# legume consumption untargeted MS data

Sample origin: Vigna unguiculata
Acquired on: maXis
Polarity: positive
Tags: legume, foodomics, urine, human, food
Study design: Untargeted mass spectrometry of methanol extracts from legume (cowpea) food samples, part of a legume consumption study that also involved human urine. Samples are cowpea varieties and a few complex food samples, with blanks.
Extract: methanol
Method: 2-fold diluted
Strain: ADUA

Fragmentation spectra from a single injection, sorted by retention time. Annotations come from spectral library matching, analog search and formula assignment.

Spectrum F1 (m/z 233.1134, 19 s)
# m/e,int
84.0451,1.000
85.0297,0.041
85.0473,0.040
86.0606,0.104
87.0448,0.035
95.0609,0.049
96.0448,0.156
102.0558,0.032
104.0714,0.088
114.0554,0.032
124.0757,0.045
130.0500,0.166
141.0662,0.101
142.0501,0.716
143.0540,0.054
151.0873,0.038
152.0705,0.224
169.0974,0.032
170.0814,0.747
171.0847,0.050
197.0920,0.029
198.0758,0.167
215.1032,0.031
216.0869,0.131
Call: C9H17N2O5+; most likely C9H16N2O5 as [M+H]+. No structure assigned. Estimated probability 1.00.
Peaks:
84.0451: C4H6NO+
85.0297: C4H5O2+
86.0606: C4H8NO+
95.0609: C5H7N2+
96.0448: C5H6NO+
104.0714: C4H10NO2+
124.0757: C7H10NO+
130.0500: C5H8NO3+
141.0662: C6H9N2O2+ (C3H8O3 lost)
142.0501: C6H8NO3+ (C3H9NO2 lost)
152.0705: C8H10NO2+ (CH7NO3 lost)
170.0814: C8H12NO3+ (CH5NO2 lost)
198.0758: C9H12NO4+ (H2O + NH3 lost)
216.0869: C9H14NO5+ (NH3 lost)
Ranked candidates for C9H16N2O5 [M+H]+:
5-amino-2-(2-carboxypropylamino)-5-oxopentanoic acid, CC(CNC(CCC(N)=O)C(=O)O)C(=O)O: 0.18
CC(CNC(=O)CCC(N)C(=O)O)C(=O)O: 0.07
gamma-Glutamyl-GABA, NC(CCC(=O)NCCCC(=O)O)C(=O)O: 0.03
none of these: 0.72

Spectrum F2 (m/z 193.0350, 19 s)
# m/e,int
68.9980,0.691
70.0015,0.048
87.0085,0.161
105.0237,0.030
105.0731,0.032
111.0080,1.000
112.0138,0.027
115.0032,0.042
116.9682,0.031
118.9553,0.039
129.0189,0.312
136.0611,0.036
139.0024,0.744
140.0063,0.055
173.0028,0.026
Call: C6H8O7, seen as [M+H]+. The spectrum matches Citric acid, O=C(O)CC(O)(CC(=O)O)C(=O)O (MSI level 2).
Peaks:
68.9980: C3HO2+
87.0085: C3H3O3+
111.0080: C5H3O3+ (CH6O4 lost)
115.0032: C4H3O4+ (C2H6O3 lost)
129.0189: C5H5O4+ (CH2O2 + H2O lost)

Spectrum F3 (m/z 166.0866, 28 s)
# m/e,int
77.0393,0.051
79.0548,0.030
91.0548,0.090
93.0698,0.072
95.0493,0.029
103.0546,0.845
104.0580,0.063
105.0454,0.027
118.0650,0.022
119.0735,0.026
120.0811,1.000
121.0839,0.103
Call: Phenylalanine, C9H11NO2, [M+H]+, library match (level 2). SMILES C(N)(Cc1ccccc1)C(=O)O.
Peaks:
79.0548: C6H7+ (*c1ccccc1)
91.0548: C7H7+ benzyl/tropylium
93.0698: C7H9+ (*Cc1ccccc1)
95.0493: C6H7O+ (C3H5NO lost)
103.0546: C8H7+ (CH5NO2 lost)
118.0650: C8H8N+ (CH4O2 lost)
120.0811: C8H10N+ phenylalanine immonium

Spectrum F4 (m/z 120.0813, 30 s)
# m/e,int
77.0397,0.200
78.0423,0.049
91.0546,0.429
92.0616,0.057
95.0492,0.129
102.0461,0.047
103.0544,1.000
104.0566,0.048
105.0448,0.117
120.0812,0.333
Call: The ion is C8H10N+. Estimated probability 1.00.
Peaks:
77.0397: C6H5+ (C2H5N lost)
91.0546: C7H7+ (CH3N lost)
103.0544: C8H7+ (NH3 lost)
120.0812: C8H10N+ (precursor)

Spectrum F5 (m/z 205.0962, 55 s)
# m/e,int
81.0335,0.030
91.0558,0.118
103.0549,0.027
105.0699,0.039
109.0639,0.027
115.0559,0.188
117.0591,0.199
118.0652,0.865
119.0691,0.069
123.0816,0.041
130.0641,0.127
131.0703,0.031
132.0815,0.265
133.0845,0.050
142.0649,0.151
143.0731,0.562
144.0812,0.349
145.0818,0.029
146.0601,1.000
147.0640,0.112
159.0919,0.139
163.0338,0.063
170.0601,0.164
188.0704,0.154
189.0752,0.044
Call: [M+H]+, C11H12N2O2, NC(Cc1c[nH]c2ccccc12)C(=O)O, Tryptophan [level 2].
Peaks:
91.0558: C7H7+
115.0559: C9H7+ (C2H6N2O2 lost)
118.0652: C8H8N+ (*c1c[nH]c2ccccc12)
132.0815: C9H10N+ (*Cc1c[nH]c2ccccc12)
142.0649: C10H8N+ (CH5NO2 lost)
144.0812: C10H10N+ (CH3NO2 lost)
146.0601: C9H8NO+ (C2H5NO lost)
159.0919: C10H11N2+ tryptophan immonium
170.0601: C11H8NO+ (H2O + NH3 lost)
188.0704: C11H10NO2+ (NH3 lost)

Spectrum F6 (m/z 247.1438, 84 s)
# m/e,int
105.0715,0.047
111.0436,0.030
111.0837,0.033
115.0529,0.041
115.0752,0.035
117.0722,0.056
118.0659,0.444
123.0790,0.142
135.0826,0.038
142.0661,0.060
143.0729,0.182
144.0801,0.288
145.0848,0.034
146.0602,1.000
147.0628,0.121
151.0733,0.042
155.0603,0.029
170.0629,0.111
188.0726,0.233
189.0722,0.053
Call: The ion is C14H19N2O2+. Estimated probability 1.00.
Peaks:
105.0715: C8H9+
118.0659: C8H8N+
142.0661: C10H8N+
146.0602: C9H8NO+
188.0726: C11H10NO2+ (C3H9N lost)

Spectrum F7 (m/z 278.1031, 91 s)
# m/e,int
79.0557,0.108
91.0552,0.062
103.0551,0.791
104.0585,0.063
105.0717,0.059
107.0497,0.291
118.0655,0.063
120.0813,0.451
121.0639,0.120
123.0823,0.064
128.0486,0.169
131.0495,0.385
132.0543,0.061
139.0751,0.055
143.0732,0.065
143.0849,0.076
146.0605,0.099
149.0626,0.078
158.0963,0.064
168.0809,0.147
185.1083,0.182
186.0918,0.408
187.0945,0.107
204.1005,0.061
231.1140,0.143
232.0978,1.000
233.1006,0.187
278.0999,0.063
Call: C14H16NO5+; most likely C14H15NO5 as [M+H]+. No structure assigned. Likely class: Carboxylic acids and derivatives. Estimated probability 0.95.
Peaks:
79.0557: C6H7+
91.0552: C7H7+
103.0551: C8H7+
105.0717: C8H9+
107.0497: C7H7O+
118.0655: C8H8N+
120.0813: C8H10N+
131.0495: C9H7O+
139.0751: C8H11O2+
146.0605: C9H8NO+
158.0963: C11H12N+
168.0809: C12H10N+
186.0918: C12H12NO+ (C2H4O4 lost)
232.0978: C13H14NO3+ (CH2O2 lost)
Ranked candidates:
O=C(O)C1CCC(=O)N1C(Cc1ccccc1)C(=O)O as [M+H]+ (in silico): 0.15
O=C(O)C1CC(=O)N(C(Cc2ccccc2)C(=O)O)C1 as [M+H]+: 0.08
2-[[(1R)-1-carboxy-2-phenylethyl]amino]pentanedioic acid, O=C(O)CCC(NC(Cc1ccccc1)C(=O)O)C(=O)O as [M+H-H2O]+: 0.03
none of these: 0.74

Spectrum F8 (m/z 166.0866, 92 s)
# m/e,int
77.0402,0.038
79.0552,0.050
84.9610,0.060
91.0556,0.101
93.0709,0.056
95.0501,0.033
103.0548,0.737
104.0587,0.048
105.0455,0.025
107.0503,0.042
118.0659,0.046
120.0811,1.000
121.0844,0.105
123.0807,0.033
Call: Level 2: Phenylalanine | C9H11NO2 | [M+H]+ | NC(Cc1ccccc1)C(=O)O A positional isomer or stereoisomer could give the same spectrum.
Peaks:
79.0552: C6H7+ (*c1ccccc1)
91.0556: C7H7+ benzyl/tropylium
93.0709: C7H9+ (*Cc1ccccc1)
95.0501: C6H7O+ (C3H5NO lost)
103.0548: C8H7+ (CH5NO2 lost)
107.0503: C7H7O+ (C2H5NO lost)
118.0659: C8H8N+ (CH4O2 lost)
120.0811: C8H10N+ phenylalanine immonium

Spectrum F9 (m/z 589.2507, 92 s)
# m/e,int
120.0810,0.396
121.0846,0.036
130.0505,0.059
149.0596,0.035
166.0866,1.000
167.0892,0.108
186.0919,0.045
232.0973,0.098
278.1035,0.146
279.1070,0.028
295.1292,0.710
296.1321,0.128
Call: The ion is C28H37N4O10+. Estimated probability 1.00.
Peaks:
120.0810: C8H10N+
130.0505: C5H8NO3+
166.0866: C9H12NO2+
186.0919: C12H12NO+
232.0973: C13H14NO3+
278.1035: C14H16NO5+

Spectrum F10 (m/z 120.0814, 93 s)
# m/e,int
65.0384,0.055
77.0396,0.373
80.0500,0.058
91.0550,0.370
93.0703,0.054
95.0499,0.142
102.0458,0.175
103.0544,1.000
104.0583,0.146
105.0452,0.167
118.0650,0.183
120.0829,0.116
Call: The ion is C8H10N+. May be an in-source fragment. Estimated probability 1.00.
Peaks:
65.0384: C5H5+ (C3H5N lost)
77.0396: C6H5+ (C2H5N lost)
80.0500: C5H6N+ (C3H4 lost)
91.0550: C7H7+ (CH3N lost)
93.0703: C7H9+ (HCN lost)
103.0544: C8H7+ (NH3 lost)
120.0829: C8H10N+ (precursor)

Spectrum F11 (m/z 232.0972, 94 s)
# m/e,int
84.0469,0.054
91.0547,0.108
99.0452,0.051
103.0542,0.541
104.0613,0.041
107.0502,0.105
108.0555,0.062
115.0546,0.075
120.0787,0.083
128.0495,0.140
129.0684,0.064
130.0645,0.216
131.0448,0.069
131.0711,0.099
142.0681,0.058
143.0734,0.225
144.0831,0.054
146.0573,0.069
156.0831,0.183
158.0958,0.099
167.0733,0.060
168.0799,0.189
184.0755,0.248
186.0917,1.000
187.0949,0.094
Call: The ion is C13H14NO3+. Likely class: Carboxylic acids and derivatives. Estimated probability 1.00. Possibly an in-source product of F7.
Peaks:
91.0547: C7H7+
99.0452: C5H7O2+
103.0542: C8H7+
107.0502: C7H7O+
115.0546: C9H7+
128.0495: C9H6N+
130.0645: C9H8N+
156.0831: C11H10N+ (C2H4O3 lost)
184.0755: C12H10NO+ (CH4O2 lost)
186.0917: C12H12NO+ (CH2O2 lost)

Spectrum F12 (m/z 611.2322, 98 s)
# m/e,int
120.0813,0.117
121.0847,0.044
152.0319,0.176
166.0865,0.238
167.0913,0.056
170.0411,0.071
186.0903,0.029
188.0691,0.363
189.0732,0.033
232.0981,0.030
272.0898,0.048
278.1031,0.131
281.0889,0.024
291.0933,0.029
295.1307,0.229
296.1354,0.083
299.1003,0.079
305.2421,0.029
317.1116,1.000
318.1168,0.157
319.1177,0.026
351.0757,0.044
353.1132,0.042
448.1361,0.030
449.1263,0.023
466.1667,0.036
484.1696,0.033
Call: The ion is C28H36N4NaO10+. Estimated probability 0.98.
Peaks:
120.0813: C8H10N+
166.0865: C9H12NO2+

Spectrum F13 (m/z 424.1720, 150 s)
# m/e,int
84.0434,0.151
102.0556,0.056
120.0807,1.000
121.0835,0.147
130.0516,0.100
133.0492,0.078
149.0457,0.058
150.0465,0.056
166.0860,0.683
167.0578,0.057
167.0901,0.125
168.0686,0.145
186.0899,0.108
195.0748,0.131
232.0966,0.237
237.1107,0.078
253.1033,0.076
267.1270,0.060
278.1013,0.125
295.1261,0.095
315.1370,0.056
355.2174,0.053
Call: C19H26N3O8+; most likely C19H25N3O8 as [M+H]+. No structure assigned. Estimated probability 0.96.
Peaks:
102.0556: C4H8NO2+
120.0807: C8H10N+
130.0516: C5H8NO3+
149.0457: C5H9O5+
166.0860: C9H12NO2+
232.0966: C13H14NO3+
253.1033: C8H17N2O7+
278.1013: C9H16N3O7+
315.1370: C17H19N2O4+
Ranked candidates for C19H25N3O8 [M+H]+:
NC(CCC(=O)NC(CCC(=O)NC(Cc1ccccc1)C(=O)O)C(=O)O)C(=O)O (in silico): 0.17
NC(CCC(=O)NC(CCC(=O)O)C(=O)NC(Cc1ccccc1)C(=O)O)C(=O)O (in silico): 0.03
none of these: 0.80

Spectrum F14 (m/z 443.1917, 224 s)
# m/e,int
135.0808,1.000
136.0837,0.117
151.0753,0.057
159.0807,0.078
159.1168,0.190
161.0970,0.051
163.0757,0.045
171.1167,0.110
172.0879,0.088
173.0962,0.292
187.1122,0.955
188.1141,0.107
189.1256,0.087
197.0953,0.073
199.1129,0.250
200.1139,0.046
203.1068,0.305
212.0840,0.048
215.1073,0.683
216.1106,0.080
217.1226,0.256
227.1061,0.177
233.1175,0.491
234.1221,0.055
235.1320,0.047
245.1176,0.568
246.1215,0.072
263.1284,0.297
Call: C21H31O10+; most likely C21H30O10 as [M+H]+. No structure assigned. Estimated probability 0.99.
Peaks:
135.0808: C9H11O+
151.0753: C9H11O2+
159.0807: C11H11O+
159.1168: C12H15+
161.0970: C11H13O+
163.0757: C10H11O2+
171.1167: C13H15+
173.0962: C12H13O+
187.1122: C13H15O+
199.1129: C14H15O+
203.1068: C13H15O2+
215.1073: C14H15O2+
217.1226: C14H17O2+
227.1061: C15H15O2+
233.1175: C14H17O3+
245.1176: C15H17O3+
263.1284: C15H19O4+
Ranked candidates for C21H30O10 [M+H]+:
CC(C=CC1(O)C(C)=CC(=O)CC1(C)COC1OC(CO)C(O)C(O)C1O)=CC(=O)O: 0.08
CC(C=CC1(O)C(COC2OC(CO)C(O)C(O)C2O)=CC(=O)CC1(C)C)=CC(=O)O: 0.05
none of these: 0.87

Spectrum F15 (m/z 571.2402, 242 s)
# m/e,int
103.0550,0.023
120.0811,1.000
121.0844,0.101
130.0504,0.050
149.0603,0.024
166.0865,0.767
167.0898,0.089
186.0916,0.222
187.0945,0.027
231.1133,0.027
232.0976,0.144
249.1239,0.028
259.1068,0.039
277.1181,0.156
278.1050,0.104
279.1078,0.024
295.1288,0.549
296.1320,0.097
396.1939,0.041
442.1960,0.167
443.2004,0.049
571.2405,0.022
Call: C28H35N4O9+; most likely C28H34N4O9 as [M+H]+. No structure assigned. Estimated probability 1.00.
Peaks:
120.0811: C8H10N+
130.0504: C5H8NO3+
166.0865: C9H12NO2+
186.0916: C12H12NO+
232.0976: C13H14NO3+
278.1050: C14H16NO5+
396.1939: C22H26N3O4+
571.2405: C28H35N4O9+ (precursor)
Ranked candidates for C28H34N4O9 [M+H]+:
NC(CCC(=O)NC(Cc1ccccc1)C(=O)NC(CCC(=O)NC(Cc1ccccc1)C(=O)O)C(=O)O)C(=O)O (in silico): 0.22
none of these: 0.78

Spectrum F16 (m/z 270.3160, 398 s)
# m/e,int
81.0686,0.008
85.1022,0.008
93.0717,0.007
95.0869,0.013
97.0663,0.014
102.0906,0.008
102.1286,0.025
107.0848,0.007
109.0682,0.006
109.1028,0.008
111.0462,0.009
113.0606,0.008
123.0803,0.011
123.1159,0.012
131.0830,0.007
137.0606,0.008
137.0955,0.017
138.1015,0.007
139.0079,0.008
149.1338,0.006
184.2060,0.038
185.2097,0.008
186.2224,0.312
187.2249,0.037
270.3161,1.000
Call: The ion is C18H40N+. Estimated probability 1.00.
Peaks:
102.1286: C6H16N+
184.2060: C12H26N+ (C6H14 lost)
186.2224: C12H28N+ (C6H12 lost)
270.3161: C18H40N+ (precursor)

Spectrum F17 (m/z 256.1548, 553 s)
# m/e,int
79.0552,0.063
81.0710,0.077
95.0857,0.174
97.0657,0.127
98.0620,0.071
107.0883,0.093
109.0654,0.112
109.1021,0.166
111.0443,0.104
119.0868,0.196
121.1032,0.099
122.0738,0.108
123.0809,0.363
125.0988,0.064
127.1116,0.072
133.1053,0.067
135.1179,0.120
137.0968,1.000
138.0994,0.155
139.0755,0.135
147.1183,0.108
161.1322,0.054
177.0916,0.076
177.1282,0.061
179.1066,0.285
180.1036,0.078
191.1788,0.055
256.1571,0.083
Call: The ion is C13H22NO4+. Estimated probability 0.97.
Peaks:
79.0552: C6H7+
81.0710: C6H9+
95.0857: C7H11+
97.0657: C6H9O+
98.0620: C5H8NO+
109.0654: C7H9O+
109.1021: C8H13+
111.0443: C6H7O2+
119.0868: C9H11+
127.1116: C8H15O+
135.1179: C10H15+
139.0755: C8H11O2+
147.1183: C11H15+
161.1322: C12H17+ (CH5NO4 lost)
177.1282: C12H17O+ (CH5NO3 lost)
180.1036: C10H14NO2+ (C3H8O2 lost)
256.1571: C13H22NO4+ (precursor)

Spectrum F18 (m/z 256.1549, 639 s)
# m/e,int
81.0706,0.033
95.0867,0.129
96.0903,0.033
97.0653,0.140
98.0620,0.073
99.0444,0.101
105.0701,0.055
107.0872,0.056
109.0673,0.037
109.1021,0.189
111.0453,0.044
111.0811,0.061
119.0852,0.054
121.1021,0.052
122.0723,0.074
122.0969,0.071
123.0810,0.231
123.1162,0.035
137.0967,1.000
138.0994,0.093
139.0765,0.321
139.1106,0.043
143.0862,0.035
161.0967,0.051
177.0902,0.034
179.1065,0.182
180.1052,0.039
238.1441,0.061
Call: The ion is C13H22NO4+. Estimated probability 0.97.
Peaks:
95.0867: C7H11+
97.0653: C6H9O+
98.0620: C5H8NO+
99.0444: C5H7O2+
105.0701: C8H9+
107.0872: C8H11+
109.1021: C8H13+
111.0453: C6H7O2+
111.0811: C7H11O+
119.0852: C9H11+
122.0969: C8H12N+
139.0765: C8H11O2+
161.0967: C11H13O+ (C2H9NO3 lost)
238.1441: C13H20NO3+ (H2O lost)

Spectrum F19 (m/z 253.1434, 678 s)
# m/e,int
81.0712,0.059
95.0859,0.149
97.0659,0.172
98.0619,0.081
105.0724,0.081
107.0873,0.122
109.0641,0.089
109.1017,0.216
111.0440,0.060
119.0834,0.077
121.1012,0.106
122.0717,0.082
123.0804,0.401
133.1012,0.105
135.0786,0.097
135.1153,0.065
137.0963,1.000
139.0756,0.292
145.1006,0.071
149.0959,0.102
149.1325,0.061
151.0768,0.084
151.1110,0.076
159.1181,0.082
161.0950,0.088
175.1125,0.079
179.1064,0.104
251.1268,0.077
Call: The ion is C14H21O4+. Estimated probability 0.99.
Peaks:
81.0712: C6H9+
95.0859: C7H11+
97.0659: C6H9O+
107.0873: C8H11+
109.0641: C7H9O+
109.1017: C8H13+
111.0440: C6H7O2+
133.1012: C10H13+
139.0756: C8H11O2+
149.0959: C10H13O+
149.1325: C11H17+
151.0768: C9H11O2+
159.1181: C12H15+ (C2H6O4 lost)
175.1125: C12H15O+ (C2H6O3 lost)

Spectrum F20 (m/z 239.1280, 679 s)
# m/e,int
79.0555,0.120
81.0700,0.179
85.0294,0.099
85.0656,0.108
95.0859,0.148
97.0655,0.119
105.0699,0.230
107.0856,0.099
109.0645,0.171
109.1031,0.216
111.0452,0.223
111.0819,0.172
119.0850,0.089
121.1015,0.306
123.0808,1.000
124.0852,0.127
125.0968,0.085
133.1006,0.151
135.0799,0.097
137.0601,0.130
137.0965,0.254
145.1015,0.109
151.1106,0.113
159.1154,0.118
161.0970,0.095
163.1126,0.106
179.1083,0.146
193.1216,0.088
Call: The ion is C13H19O4+. Estimated probability 0.96.
Peaks:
79.0555: C6H7+
81.0700: C6H9+
85.0294: C4H5O2+
85.0656: C5H9O+
95.0859: C7H11+
97.0655: C6H9O+
105.0699: C8H9+
107.0856: C8H11+
109.0645: C7H9O+
109.1031: C8H13+
111.0452: C6H7O2+
111.0819: C7H11O+
119.0850: C9H11+
125.0968: C8H13O+
133.1006: C10H13+
135.0799: C9H11O+
145.1015: C11H13+ (C2H6O4 lost)
161.0970: C11H13O+ (C2H6O3 lost)
163.1126: C11H15O+ (C2H4O3 lost)

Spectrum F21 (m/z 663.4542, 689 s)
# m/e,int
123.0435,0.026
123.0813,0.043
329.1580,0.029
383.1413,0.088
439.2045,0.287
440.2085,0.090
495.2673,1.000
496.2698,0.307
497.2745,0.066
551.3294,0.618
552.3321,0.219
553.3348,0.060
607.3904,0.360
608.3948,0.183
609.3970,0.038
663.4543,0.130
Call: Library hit: Tris(2,4-di-tert-butylphenyl)phosphate; C42H63O4P; [M+H]+; CC(C)(C)c1ccc(OP(=O)(Oc2ccc(C(C)(C)C)cc2C(C)(C)C)Oc2ccc(C(C)(C)C)cc2C(C)(C)C)c(C(C)(C)C)c1.
Peaks:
383.1413: C22H24O4P+
439.2045: C26H32O4P+
495.2673: C30H40O4P+
551.3294: C34H48O4P+
607.3904: C38H56O4P+ (C4H8 lost)
663.4543: C42H64O4P+ (precursor)

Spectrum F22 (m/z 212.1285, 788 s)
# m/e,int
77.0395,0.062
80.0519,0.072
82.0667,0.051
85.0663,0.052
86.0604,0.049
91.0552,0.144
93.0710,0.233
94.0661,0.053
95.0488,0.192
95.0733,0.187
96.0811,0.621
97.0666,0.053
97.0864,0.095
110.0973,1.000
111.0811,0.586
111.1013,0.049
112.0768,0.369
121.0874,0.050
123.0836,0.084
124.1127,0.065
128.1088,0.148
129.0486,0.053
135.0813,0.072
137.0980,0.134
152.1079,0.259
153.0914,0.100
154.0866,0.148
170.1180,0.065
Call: The ion is C11H18NO3+. Estimated probability 0.99.
Peaks:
77.0395: C6H5+
82.0667: C5H8N+
85.0663: C5H9O+
86.0604: C4H8NO+
91.0552: C7H7+
93.0710: C7H9+
94.0661: C6H8N+
95.0488: C6H7O+
96.0811: C6H10N+
97.0666: C6H9O+
110.0973: C7H12N+
111.0811: C7H11O+
112.0768: C6H10NO+
124.1127: C8H14N+ (C3H4O3 lost)
128.1088: C7H14NO+ (C4H4O2 lost)
135.0813: C9H11O+ (C2H7NO2 lost)
152.1079: C9H14NO+ (C2H4O2 lost)
153.0914: C9H13O2+ (C2H5NO lost)
154.0866: C8H12NO2+ (C3H6O lost)
170.1180: C9H16NO2+ (C2H2O lost)

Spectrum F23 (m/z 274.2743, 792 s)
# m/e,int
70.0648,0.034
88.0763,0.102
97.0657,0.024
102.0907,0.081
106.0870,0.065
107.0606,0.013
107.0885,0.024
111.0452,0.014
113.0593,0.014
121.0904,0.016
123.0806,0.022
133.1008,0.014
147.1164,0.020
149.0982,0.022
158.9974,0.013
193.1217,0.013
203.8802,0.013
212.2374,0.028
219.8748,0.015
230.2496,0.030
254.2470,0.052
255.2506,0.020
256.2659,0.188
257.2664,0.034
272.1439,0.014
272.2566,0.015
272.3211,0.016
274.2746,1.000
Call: The ion is C16H36NO2+. Estimated probability 1.00.
Peaks:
97.0657: C6H9O+
212.2374: C14H30N+ (C2H6O2 lost)
230.2496: C14H32NO+ (C2H4O lost)
256.2659: C16H34NO+ (H2O lost)
274.2746: C16H36NO2+ (precursor)

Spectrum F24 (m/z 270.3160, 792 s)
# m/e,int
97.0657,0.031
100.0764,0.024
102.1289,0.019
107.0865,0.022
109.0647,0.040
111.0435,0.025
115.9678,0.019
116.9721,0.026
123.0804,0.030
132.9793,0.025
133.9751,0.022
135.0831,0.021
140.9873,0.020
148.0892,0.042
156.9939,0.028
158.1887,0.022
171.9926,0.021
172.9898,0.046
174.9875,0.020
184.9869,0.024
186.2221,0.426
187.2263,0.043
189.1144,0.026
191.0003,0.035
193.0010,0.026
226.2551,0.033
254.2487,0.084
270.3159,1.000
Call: The ion is C18H40N+. Estimated probability 0.90.
Peaks:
102.1289: C6H16N+
186.2221: C12H28N+ (C6H12 lost)
226.2551: C15H32N+ (C3H8 lost)
270.3159: C18H40N+ (precursor)
